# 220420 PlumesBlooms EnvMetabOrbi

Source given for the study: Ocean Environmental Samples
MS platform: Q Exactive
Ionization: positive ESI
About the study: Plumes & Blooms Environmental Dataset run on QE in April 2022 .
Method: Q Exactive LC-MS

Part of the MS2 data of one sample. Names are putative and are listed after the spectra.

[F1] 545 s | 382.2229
243.175 : 999 (C17H23O+) | 333.170 : 792 (C19H25O5+ (CH7NO lost)) | 187.149 : 607 (C14H19+) | 287.164 : 487 (C18H23O3+ (C2H9NO3 lost)) | 315.160 : 462 (C19H23O4+ (CH9NO2 lost)) | 365.197 : 432 (C20H29O6+ (NH3 lost)) | 347.186 : 427 (C20H27O5+ (H2O + NH3 lost)) | 173.133 : 365 (C13H17+)
319.191 : 345 (C19H27O4+ (CH5NO2 lost)) | 259.170 : 262 (C17H23O2+) | 275.201 : 233 (C18H27O2+) | 301.180 : 216 (C19H25O3+ (CH7NO3 lost)) | 185.133 : 215 (C14H17+) | 227.180 : 209 (C17H23+) | 201.127 : 207 (C14H17O+) | 225.165 : 202
269.154 : 176 (C18H21O2+) | 273.185 : 170 (C18H25O2+) | 305.175 : 169 (C18H25O4+ (C2H7NO2 lost)) | 241.159 : 165 (C17H21O+) | 215.180 : 159 (C16H23+) | 365.157 : 158 | 289.181 : 145 (C18H25O3+ (C2H7NO3 lost)) | 159.117 : 144 (C12H15+)
179.107 : 142 (C11H15O2+) | 245.154 : 141 (C16H21O2+) | 107.086 : 141 (C8H11+) | 133.101 : 138 (C10H13+) | 273.149 : 138 (C17H21O3+) | 219.139 : 137 (C14H19O2+) | 95.086 : 136 (C7H11+) | 261.185 : 129 (C17H25O2+)
109.101 : 124 (C8H13+) | 171.117 : 123 (C13H15+) | 213.127 : 118 | 329.175 : 115 (C20H25O4+ (2 H2O + NH3 lost))
[F2] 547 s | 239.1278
165.091 : 999 (C10H13O2+ (C3H6O2 lost)) | 239.128 : 172 (precursor) | 207.102 : 123 (C12H15O3+ (CH4O lost)) | 179.107 : 61 (C11H15O2+ (C2H4O2 lost)) | 207.139 : 59 | 137.096 : 52 (C9H13O+) | 89.060 : 46 (C4H9O2+) | 109.065 : 45 (C7H9O+)
123.080 : 40 | 161.133 : 35 | 133.101 : 32 | 183.102 : 29 | 179.143 : 28 | 81.070 : 25 | 119.086 : 25 | 161.096 : 25
137.060 : 24 | 105.070 : 22 | 221.154 : 21 | 147.117 : 21
[F3] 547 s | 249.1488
137.060 : 999 (C8H9O2+) | 249.150 : 436 (precursor) | 189.128 : 379 (C13H17O+ (C2H4O2 lost)) | 161.096 : 277 (C11H13O+ (C4H8O2 lost)) | 175.112 : 257 (C12H15O+ (C3H6O2 lost)) | 217.122 : 236 (C14H17O2+ (CH4O lost)) | 189.091 : 188 (C12H13O2+ (C3H8O lost)) | 107.086 : 178 (C8H11+)
231.138 : 146 (C15H19O2+ (H2O lost)) | 81.070 : 140 (C6H9+) | 163.076 : 136 (C10H11O2+ (C5H10O lost)) | 171.117 : 125 (C13H15+ (C2H6O3 lost)) | 203.143 : 122 (C14H19O+ (CH2O2 lost)) | 147.117 : 121 (C11H15+) | 133.101 : 114 (C10H13+) | 147.081 : 112 (C10H11O+)
221.117 : 112 (C13H17O3+ (C2H4 lost)) | 119.086 : 111 (C9H11+) | 105.070 : 109 (C8H9+) | 185.133 : 108 (C14H17+ (CH2O2 + H2O lost)) | 109.065 : 103 (C7H9O+) | 231.174 : 98 | 143.086 : 92 (C11H11+) | 111.044 : 90 (C6H7O2+)
161.133 : 89 (C12H17+ (C3H4O3 lost)) | 213.127 : 84 (C15H17O+ (2 H2O lost)) | 95.086 : 81 (C7H11+) | 79.055 : 80 (C6H7+) | 125.060 : 80 (C7H9O2+) | 149.096 : 79 (C10H13O+) | 151.076 : 78 (C9H11O2+ (C6H10O lost)) | 175.075 : 76 (C11H11O2+ (C4H10O lost))
145.101 : 71 (C11H13+) | 135.080 : 70 (C9H11O+) | 157.101 : 68 (C12H13+ (C3H8O3 lost)) | 95.049 : 66 (C6H7O+)
[F4] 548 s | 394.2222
377.196 : 999 (C21H29O6+ (NH3 lost)) | 359.185 : 945 (C21H27O5+ (H2O + NH3 lost)) | 345.171 : 691 (C20H25O5+ (CH7NO lost)) | 331.191 : 685 (C20H27O4+ (CH5NO2 lost)) | 327.160 : 469 (C20H23O4+ (CH9NO2 lost)) | 129.018 : 422 (C5H5O4+) | 299.164 : 410 (C19H23O3+ (C2H9NO3 lost)) | 313.181 : 378 (C20H25O3+ (CH7NO3 lost))
271.170 : 334 (C18H23O2+) | 317.176 : 319 (C19H25O4+ (C2H7NO2 lost)) | 359.223 : 312 | 281.154 : 288 (C19H21O2+) | 107.086 : 254 (C8H11+) | 341.180 : 251 | 219.102 : 248 (C13H15O3+) | 285.148 : 227 (C18H21O3+)
149.096 : 226 (C10H13O+) | 341.212 : 226 | 187.112 : 211 (C13H15O+) | 157.102 : 211 (C12H13+) | 185.081 : 208 (C9H13O4+) | 109.101 : 207 (C8H13+) | 95.086 : 206 (C7H11+) | 119.086 : 204 (C9H11+)
121.101 : 199 (C9H13+) | 175.112 : 193 (C12H15O+) | 253.160 : 192 (C18H21O+) | 109.065 : 191 (C7H9O+) | 189.091 : 187 (C12H13O2+) | 309.148 : 184 | 257.153 : 183 (C17H21O2+) | 105.070 : 179 (C8H9+)
161.097 : 177 (C11H13O+) | 121.065 : 175 (C8H9O+) | 239.144 : 173 | 267.139 : 167 (C18H19O2+)
[F5] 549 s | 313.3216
313.322 : 999 (precursor) | 172.170 : 565 (C10H22NO+) | 142.159 : 461 (C9H20N+) | 239.118 : 42 | 211.123 : 38 | 184.170 : 22 | 130.159 : 20 | 210.121 : 19
209.117 : 18 | 238.115 : 15
[F6] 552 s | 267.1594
137.060 : 999 (C8H9O2+) | 249.149 : 354 (C15H21O3+ (H2O lost)) | 267.159 : 318 (precursor) | 107.086 : 128 (C8H11+) | 203.143 : 111 (C14H19O+ (CH2O2 + H2O lost)) | 111.044 : 97 (C6H7O2+) | 213.128 : 96 (C15H17O+ (3 H2O lost)) | 185.133 : 90 (C14H17+ (CH6O4 lost))
221.154 : 69 (C14H21O2+ (CH2O2 lost)) | 81.070 : 66 (C6H9+) | 175.148 : 66 (C13H19+ (C2H4O4 lost)) | 231.138 : 60 (C15H19O2+ (2 H2O lost)) | 125.060 : 50 (C7H9O2+) | 79.054 : 42 (C6H7+) | 119.086 : 39 | 109.065 : 36
161.096 : 35 | 151.075 : 35 | 95.086 : 34 | 107.049 : 32 | 135.081 : 30 | 109.101 : 27 | 149.096 : 21 | 147.117 : 21
165.091 : 21
[F7] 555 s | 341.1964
165.091 : 999 (C10H13O2+) | 207.102 : 839 (C12H15O3+) | 225.112 : 771 (C12H17O4+) | 267.122 : 501 | 213.143 : 500 | 179.107 : 383 (C11H15O2+) | 235.096 : 286 | 229.191 : 245
137.096 : 187 (C9H13O+) | 281.176 : 180 (C16H25O4+ (C2H4O2 lost)) | 109.101 : 172 (C8H13+) | 309.173 : 169 | 239.128 : 160 (C13H19O4+) | 183.066 : 155 (C9H11O4+) | 119.086 : 155 (C9H11+) | 291.160 : 154 (C17H23O4+ (CH6O2 lost))
323.191 : 145 | 151.039 : 138 (C8H7O3+) | 202.180 : 136 | 107.086 : 135 (C8H11+) | 95.086 : 130 (C7H11+) | 253.105 : 124 | 221.115 : 121 | 263.166 : 112
211.131 : 111 | 107.049 : 109 (C7H7O+) | 161.096 : 109 (C11H13O+) | 193.087 : 107 | 209.154 : 104 (C13H21O2+) | 151.112 : 104 (C10H15O+) | 163.112 : 103 (C11H15O+) | 133.101 : 103 (C10H13+)
189.091 : 100 | 249.112 : 100 | 149.060 : 99 (C9H9O2+) | 123.081 : 94 (C8H11O+)
[F8] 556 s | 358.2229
225.112 : 999 (C12H17O4+) | 207.102 : 781 | 165.091 : 669 (C10H13O2+) | 309.170 : 542 (C17H25O5+ (CH7NO lost)) | 179.107 : 271 (C11H15O2+) | 323.186 : 159 (C18H27O5+ (H2O + NH3 lost)) | 291.159 : 149 (C17H23O4+ (CH9NO2 lost)) | 183.065 : 129 (C9H11O4+)
239.128 : 116 (C13H19O4+) | 341.197 : 92 (C18H29O6+ (NH3 lost)) | 221.118 : 92 | 193.086 : 67 (C11H13O3+) | 209.154 : 62 (C13H21O2+) | 295.191 : 54 (C17H27O4+ (CH5NO2 lost)) | 137.096 : 54 (C9H13O+) | 211.097 : 53 (C11H15O4+)
151.039 : 53 (C8H7O3+) | 249.149 : 50 (C15H21O3+) | 119.086 : 43 (C9H11+) | 189.091 : 34 | 113.060 : 30 | 109.101 : 29 | 151.112 : 28 | 235.097 : 27
97.065 : 27 | 169.050 : 27 | 161.096 : 26 | 133.101 : 25 | 263.164 : 24 | 99.081 : 20
[F9] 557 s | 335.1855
275.164 : 999 (C17H23O3+ (C2H4O2 lost)) | 303.160 : 912 (C18H23O4+ (CH4O lost)) | 335.185 : 892 (precursor) | 107.086 : 690 (C8H11+) | 318.178 : 504 | 217.123 : 489 (C14H17O2+) | 125.096 : 419 (C8H13O+) | 233.154 : 377 (C15H21O2+)
317.175 : 356 (C19H25O4+ (H2O lost)) | 257.154 : 344 (C17H21O2+ (C2H6O3 lost)) | 215.144 : 330 (C15H19O+) | 261.149 : 316 (C16H21O3+ (C3H6O2 lost)) | 95.086 : 294 (C7H11+) | 175.112 : 280 (C12H15O+) | 119.086 : 266 (C9H11+) | 151.076 : 256 (C9H11O2+)
191.107 : 252 (C12H15O2+) | 109.101 : 249 (C8H13+) | 317.212 : 242 | 243.138 : 238 (C16H19O2+ (C3H8O3 lost)) | 139.075 : 238 (C8H11O2+) | 285.149 : 237 (C18H21O3+ (CH6O2 lost)) | 133.101 : 219 (C10H13+) | 149.097 : 212 (C10H13O+)
109.065 : 207 (C7H9O+) | 189.127 : 203 (C13H17O+) | 93.070 : 200 (C7H9+) | 145.101 : 199 (C11H13+) | 159.117 : 189 (C12H15+) | 157.101 : 183 (C12H13+) | 173.096 : 181 (C12H13O+) | 97.065 : 178 (C6H9O+)
147.117 : 178 (C11H15+) | 111.081 : 173 (C7H11O+) | 205.159 : 166 (C14H21O+) | 299.201 : 164
[F10] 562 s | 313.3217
313.322 : 999 (precursor) | 172.170 : 446 (C10H22NO+) | 142.159 : 360 (C9H20N+) | 268.264 : 270 (C17H34NO+ (C2H7N lost)) | 229.123 : 25 | 253.160 : 22 | 169.101 : 21 | 95.086 : 18 (C7H11+)
130.159 : 18 (C8H20N+) | 263.165 : 17 | 175.131 : 17 | 184.170 : 17 | 174.128 : 16 | 295.170 : 15 | 81.070 : 15 | 109.101 : 14
119.086 : 14 | 239.108 : 13 | 267.175 : 13 | 107.086 : 13 | 197.096 : 13 | 156.147 : 13 | 211.112 : 12 | 183.117 : 12
83.049 : 11 | 93.070 : 10 | 157.102 : 10 | 201.197 : 10 | 121.101 : 10 | 255.040 : 10 | 133.101 : 10 | 135.081 : 10
171.117 : 10
[F11] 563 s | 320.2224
219.138 : 999 (C14H19O2+) | 236.165 : 170 (C14H22NO2+ (C5H8O lost)) | 201.128 : 159 (C14H17O+) | 303.195 : 99 (C19H27O3+ (NH3 lost)) | 95.049 : 87 (C6H7O+) | 205.122 : 77 (C13H17O2+) | 107.049 : 76 (C7H7O+) | 183.117 : 58
320.223 : 52 (precursor) | 159.117 : 36 | 85.065 : 35 | 121.065 : 32 | 212.237 : 31 | 179.107 : 27 | 303.159 : 24 | 137.060 : 23
173.133 : 22 | 95.086 : 21
[F12] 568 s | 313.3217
313.322 : 999 (precursor) | 172.170 : 477 (C10H22NO+) | 142.159 : 403 (C9H20N+) | 268.264 : 169 (C17H34NO+ (C2H7N lost)) | 249.165 : 128 | 171.117 : 94 | 234.141 : 52 | 295.170 : 52
253.097 : 45 | 83.049 : 38 (C5H7O+) | 281.092 : 36 | 267.175 : 35 | 209.133 : 30 | 211.112 : 29 | 253.160 : 28 | 95.086 : 28 (C7H11+)
253.123 : 24 | 183.117 : 23 | 133.102 : 22 (C10H13+) | 157.101 : 22 | 225.128 : 21 | 121.101 : 20 (C9H13+) | 109.102 : 20 (C8H13+) | 184.170 : 19 (C11H22NO+)
231.138 : 19 | 93.070 : 19 | 147.080 : 19 | 119.086 : 18 | 107.086 : 18 | 145.101 : 18 | 81.070 : 18 | 173.096 : 18
189.128 : 17 | 123.081 : 16 | 239.144 : 16 | 135.081 : 16
[F13] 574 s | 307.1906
167.071 : 999 (C9H11O3+) | 289.180 : 875 (C18H25O3+ (H2O lost)) | 307.190 : 767 (precursor) | 121.101 : 357 (C9H13+) | 261.186 : 275 (C17H25O2+ (CH2O2 lost)) | 293.139 : 235 | 271.170 : 224 (C18H23O2+ (2 H2O lost)) | 247.169 : 210 (C16H23O2+ (C2H4O2 lost))
95.086 : 200 (C7H11+) | 187.112 : 190 (C13H15O+) | 119.086 : 178 (C9H11+) | 149.060 : 175 (C9H9O2+) | 189.128 : 168 (C13H17O+) | 219.138 : 166 (C14H19O2+ (C4H8O2 lost)) | 228.090 : 161 | 159.117 : 161 (C12H15+)
107.086 : 159 (C8H11+) | 133.101 : 155 (C10H13+) | 243.174 : 155 (C17H23O+ (CH2O2 + H2O lost)) | 81.070 : 152 (C6H9+) | 145.102 : 150 (C11H13+) | 275.164 : 150 (C17H23O3+ (CH4O lost)) | 109.065 : 149 (C7H9O+) | 179.107 : 149 (C11H15O2+)
123.081 : 146 (C8H11O+) | 93.070 : 137 (C7H9+) | 109.101 : 134 (C8H13+) | 173.097 : 133 (C12H13O+) | 151.075 : 133 (C9H11O2+) | 105.070 : 132 (C8H9+) | 229.158 : 131 (C16H21O+ (C2H6O3 lost)) | 215.107 : 130
205.122 : 127 (C13H17O2+) | 127.076 : 127 (C7H11O2+) | 247.134 : 126 | 147.117 : 126 (C11H15+)
[F14] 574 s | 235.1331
235.133 : 999 (precursor) | 217.123 : 148 (C14H17O2+ (H2O lost)) | 161.060 : 128 (C10H9O2+ (C4H10O lost)) | 175.112 : 128 (C12H15O+ (C2H4O2 lost)) | 189.127 : 79 (C13H17O+ (CH2O2 lost)) | 179.070 : 76 (C10H11O3+ (C4H8 lost)) | 175.076 : 67 (C11H11O2+ (C3H8O lost)) | 147.117 : 64 (C11H15+ (C3H4O3 lost))
161.096 : 56 (C11H13O+ (C3H6O2 lost)) | 133.102 : 53 (C10H13+) | 109.101 : 51 (C8H13+) | 119.086 : 50 (C9H11+) | 203.107 : 50 (C13H15O2+ (CH4O lost)) | 193.087 : 48 (C11H13O3+ (C3H6 lost)) | 151.076 : 48 (C9H11O2+ (C5H8O lost)) | 93.070 : 47 (C7H9+)
161.132 : 45 (C12H17+ (C2H2O3 lost)) | 207.139 : 44 (C13H19O2+ (CO lost)) | 105.070 : 44 (C8H9+) | 147.081 : 43 (C10H11O+ (C4H8O2 lost)) | 175.148 : 41 | 121.101 : 38 (C9H13+) | 107.086 : 35 (C8H11+) | 81.070 : 33 (C6H9+)
95.086 : 31 (C7H11+) | 137.096 : 30 (C9H13O+ (C5H6O2 lost)) | 193.122 : 30 (C12H17O2+ (C2H2O lost)) | 177.091 : 29 (C11H13O2+ (C3H6O lost)) | 162.068 : 29 (C10H10O2+•) | 159.117 : 29 (C12H15+ (C2H4O3 lost)) | 157.101 : 27 (C12H13+ (C2H6O3 lost)) | 199.149 : 26
159.081 : 26 (C11H11O+ (C3H8O2 lost)) | 217.159 : 26 | 135.081 : 26 (C9H11O+) | 151.112 : 25 (C10H15O+ (C4H4O2 lost))
[F15] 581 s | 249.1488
249.149 : 999 (precursor) | 231.138 : 975 (C15H19O2+ (H2O lost)) | 85.065 : 539 (C5H9O+) | 179.070 : 361 (C10H11O3+ (C5H10 lost)) | 121.101 : 149 (C9H13+) | 149.060 : 128 (C9H9O2+) | 135.081 : 127 (C9H11O+) | 175.112 : 125 (C12H15O+ (C3H6O2 lost))
189.128 : 112 (C13H17O+ (C2H4O2 lost)) | 175.076 : 80 (C11H11O2+ (C4H10O lost)) | 203.143 : 77 (C14H19O+ (CH2O2 lost)) | 137.133 : 71 (C10H17+) | 213.128 : 66 (C15H17O+ (2 H2O lost)) | 95.086 : 63 (C7H11+) | 113.024 : 62 (C5H5O3+) | 185.133 : 56 (C14H17+ (CH2O2 + H2O lost))
193.086 : 54 (C11H13O3+ (C4H8 lost)) | 81.070 : 53 (C6H9+) | 119.086 : 47 (C9H11+) | 111.044 : 43 (C6H7O2+) | 151.076 : 42 (C9H11O2+ (C6H10O lost)) | 107.086 : 42 (C8H11+) | 147.080 : 41 (C10H11O+) | 171.117 : 40 (C13H15+ (C2H6O3 lost))
107.049 : 40 (C7H7O+) | 189.091 : 39 (C12H13O2+ (C3H8O lost)) | 161.133 : 37 | 217.123 : 37 | 123.081 : 37 | 133.101 : 36 | 105.070 : 36 | 93.070 : 35
109.102 : 33 | 161.096 : 33 | 145.101 : 30 | 161.060 : 29
[F16] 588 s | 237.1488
237.149 : 999 (precursor) | 163.112 : 280 (C11H15O+ (C3H6O2 lost)) | 219.138 : 258 (C14H19O2+ (H2O lost)) | 181.123 : 121 (C11H17O2+ (C3H4O lost)) | 191.107 : 116 (C12H15O2+ (C2H6O lost)) | 145.101 : 67 (C11H13+ (C3H8O3 lost)) | 165.091 : 67 (C10H13O2+ (C4H8O lost)) | 135.117 : 56 (C10H15+)
109.065 : 49 (C7H9O+) | 135.081 : 49 (C9H11O+) | 107.086 : 48 (C8H11+) | 95.049 : 38 (C6H7O+) | 121.101 : 25 (C9H13+) | 93.070 : 24 (C7H9+) | 173.133 : 23 (C13H17+ (CH2O2 + H2O lost)) | 177.128 : 22 (C12H17O+ (C2H4O2 lost))
131.086 : 21 (C10H11+) | 205.122 : 19 (C13H17O2+ (CH4O lost)) | 119.086 : 19 (C9H11+) | 95.086 : 19 (C7H11+) | 175.112 : 18 (C12H15O+ (C2H6O2 lost)) | 105.070 : 17 (C8H9+) | 159.117 : 16 (C12H15+ (C2H6O3 lost)) | 179.144 : 16 (C12H19O+ (C2H2O2 lost))
201.127 : 15 (C14H17O+ (2 H2O lost)) | 81.070 : 14 (C6H9+) | 133.101 : 13 (C10H13+) | 137.096 : 13 (C9H13O+) | 219.174 : 12 | 167.107 : 12 (C10H15O2+ (C4H6O lost)) | 191.143 : 12 (C13H19O+ (CH2O2 lost)) | 123.081 : 11
179.107 : 10 | 163.075 : 10 | 109.101 : 10 | 161.133 : 10
[F17] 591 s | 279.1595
261.149 : 999 (C16H21O3+ (H2O lost)) | 233.154 : 805 (C15H21O2+ (CH2O2 lost)) | 165.128 : 242 (C11H17O+) | 149.060 : 213 (C9H9O2+) | 247.133 : 164 (C15H19O3+ (CH4O lost)) | 191.107 : 150 (C12H15O2+ (C4H8O2 lost)) | 219.138 : 133 (C14H19O2+ (C2H4O2 lost)) | 149.024 : 86 (C8H5O3+)
87.044 : 82 (C4H7O2+) | 115.039 : 78 (C5H7O3+) | 279.160 : 61 (precursor) | 219.174 : 49 | 247.169 : 49 | 109.065 : 47 (C7H9O+) | 95.086 : 44 (C7H11+) | 261.183 : 43
81.070 : 40 (C6H9+) | 137.133 : 36 | 107.086 : 31 | 121.101 : 31 | 201.127 : 28 | 163.112 : 27 | 149.096 : 26 | 93.070 : 25
159.117 : 25 | 135.080 : 24 | 173.133 : 24 | 219.057 : 24 | 145.101 : 23 | 119.086 : 22 | 109.101 : 22 | 205.122 : 22
187.112 : 22 | 123.080 : 22 | 173.096 : 21 | 215.143 : 21
[F18] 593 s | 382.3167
89.060 : 999 (C4H9O2+) | 133.086 : 584 (C6H13O3+) | 365.290 : 375 (C19H41O6+ (NH3 lost)) | 239.149 : 267 (C10H23O6+) | 85.101 : 188 (C6H13+) | 177.112 : 110 (C8H17O4+) | 215.201 : 78 | 151.097 : 48 (C6H15O4+)
259.227 : 37 | 195.123 : 37 | 127.148 : 26 | 171.174 : 21

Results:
F1 (382.2229): Likely formula C20H28O6 ([M+NH4]+, ion C20H32NO6+). Estimated probability 0.99.
F2 (239.1278): Likely formula C13H18O4 ([M+H]+, ion C13H19O4+).
F3 (249.1488): Ion formula C15H21O3+; adduct and structure open.
F4 (394.2222): Likely formula C21H28O6 ([M+NH4]+, ion C21H32NO6+).
F5 (313.3216): Likely formula C19H40N2O ([M+H]+, ion C19H41N2O+). Class: Carboxylic acids and derivatives. Estimated probability 0.99.
Ranked candidates for C19H40N2O [M+H]+: CCCCCCCCNCCC(=O)NCCCCCCCC (in silico) 0.10 | other 0.90
F6 (267.1594): Ion formula C15H23O4+; adduct and structure open. Estimated probability 1.00.
F7 (341.1964): Likely formula C18H28O6 ([M+H]+, ion C18H29O6+). Estimated probability 0.93.
F8 (358.2229): Likely formula C18H28O6 ([M+NH4]+, ion C18H32NO6+).
F9 (335.1855): Ion formula C19H27O5+; adduct and structure open. Estimated probability 1.00.
F10 (313.3217): Likely formula C19H40N2O ([M+H]+, ion C19H41N2O+). Estimated probability 0.95.
F11 (320.2224): Ion formula C19H30NO3+; adduct and structure open. Estimated probability 0.99.
F12 (313.3217): Likely formula C19H40N2O ([M+H]+, ion C19H41N2O+). Class: Carboxylic acids and derivatives.
F13 (307.1906): Ion formula C18H27O4+; adduct and structure open.
F14 (235.1331): Likely formula C14H18O3 ([M+H]+, ion C14H19O3+). Estimated probability 0.72.
F15 (249.1488): Likely formula C15H20O3 ([M+H]+, ion C15H21O3+).
F16 (237.1488): Ion formula C14H21O3+; adduct and structure open. Estimated probability 1.00.
F17 (279.1595): Likely formula C16H22O4 ([M+H]+, ion C16H23O4+). Estimated probability 0.99.
Ranked candidates for C16H22O4 [M+H]+: COc1cc(C)c(C(=O)CCCC(=O)O)cc1C(C)C 0.06 | 5-(4-ethoxy-2,3,6-trimethylphenyl)-5-oxopentanoic acid, CCOc1cc(C)c(C(=O)CCCC(=O)O)c(C)c1C 0.04 | other 0.90
F18 (382.3167): Likely formula C19H40O6 ([M+NH4]+, ion C19H44NO6+). Class: Organooxygen compounds. Estimated probability 1.00.
Ranked candidates for C19H40O6 [M+NH4]+: 3,6,9,12,15-Pentaoxatetracosan-1-ol, CCCCCCCCCOCCOCCOCCOCCOCCO 0.30 | CC(C)CCCCCCOCCOCCOCCOCCOCCO 0.05 | CCCCCC(C)CCOCCOCCOCCOCCOCCO 0.03 | other 0.62
